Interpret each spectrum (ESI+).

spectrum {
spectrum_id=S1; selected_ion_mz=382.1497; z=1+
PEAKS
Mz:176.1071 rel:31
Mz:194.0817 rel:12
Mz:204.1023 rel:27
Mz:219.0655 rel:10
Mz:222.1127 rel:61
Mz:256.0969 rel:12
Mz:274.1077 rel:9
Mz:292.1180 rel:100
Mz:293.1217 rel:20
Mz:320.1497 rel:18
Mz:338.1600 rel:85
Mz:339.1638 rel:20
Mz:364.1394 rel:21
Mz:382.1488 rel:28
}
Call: The ion is C18H24NO8+. tR 177 s.
Peaks:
  m/z 176.1071 C11H14NO+
  m/z 194.0817 C10H12NO3+ loss of C8H12O5
  m/z 204.1023 C12H14NO2+ loss of C6H10O6
  m/z 219.0655 C12H11O4+ loss of C6H13NO4
  m/z 222.1127 C12H16NO3+ loss of C6H8O5
  m/z 256.0969 C15H14NO3+ loss of C3H10O5
  m/z 274.1077 C15H16NO4+ loss of C3H8O4
  m/z 292.1180 C15H18NO5+ loss of C3H6O3
  m/z 320.1497 C17H22NO5+ loss of CH2O3
  m/z 338.1600 C17H24NO6+ loss of CO2
  m/z 364.1394 C18H22NO7+ loss of H2O
  m/z 382.1488 C18H24NO8+ precursor

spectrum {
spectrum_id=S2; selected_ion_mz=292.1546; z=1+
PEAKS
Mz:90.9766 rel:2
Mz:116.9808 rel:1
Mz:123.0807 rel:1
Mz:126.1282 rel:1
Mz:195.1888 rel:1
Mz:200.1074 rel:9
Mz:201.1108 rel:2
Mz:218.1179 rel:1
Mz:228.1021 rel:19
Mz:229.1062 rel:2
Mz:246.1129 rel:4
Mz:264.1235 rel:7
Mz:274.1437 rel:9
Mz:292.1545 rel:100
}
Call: Likely formula C16H21NO4 ([M+H]+, ion C16H22NO4+). tR 177 s.
Peaks:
  m/z 123.0807 C8H11O+ loss of C8H11NO3
  m/z 126.1282 C8H16N+ loss of C8H6O4
  m/z 200.1074 C13H14NO+ loss of C3H8O3
  m/z 218.1179 C13H16NO2+ loss of C3H6O2
  m/z 228.1021 C14H14NO2+ loss of C2H8O2
  m/z 246.1129 C14H16NO3+ loss of C2H6O
  m/z 264.1235 C14H18NO4+ loss of C2H4
  m/z 274.1437 C16H20NO3+ loss of H2O
  m/z 292.1545 C16H22NO4+ precursor

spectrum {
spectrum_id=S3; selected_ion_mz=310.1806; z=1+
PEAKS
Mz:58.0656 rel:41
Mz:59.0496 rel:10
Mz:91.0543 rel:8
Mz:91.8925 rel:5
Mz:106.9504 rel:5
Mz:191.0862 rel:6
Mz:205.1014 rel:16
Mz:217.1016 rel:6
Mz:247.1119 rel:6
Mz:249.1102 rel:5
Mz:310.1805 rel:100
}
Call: The ion is C20H24NO2+. tR 184 s.
Peaks:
  m/z 58.0656 C3H8N+
  m/z 59.0496 C3H7O+
  m/z 91.0543 C7H7+
  m/z 191.0862 C15H11+ loss of C5H13NO2
  m/z 205.1014 C16H13+ loss of C4H11NO2
  m/z 217.1016 C17H13+ loss of C3H11NO2
  m/z 247.1119 C18H15O+ loss of C2H9NO
  m/z 310.1805 C20H24NO2+ precursor

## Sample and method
Acquired on: Q Exactive
Study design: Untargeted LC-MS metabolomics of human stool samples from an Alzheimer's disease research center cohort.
Run type: pooled QC
Title: U19 Stanford ADRC Samples
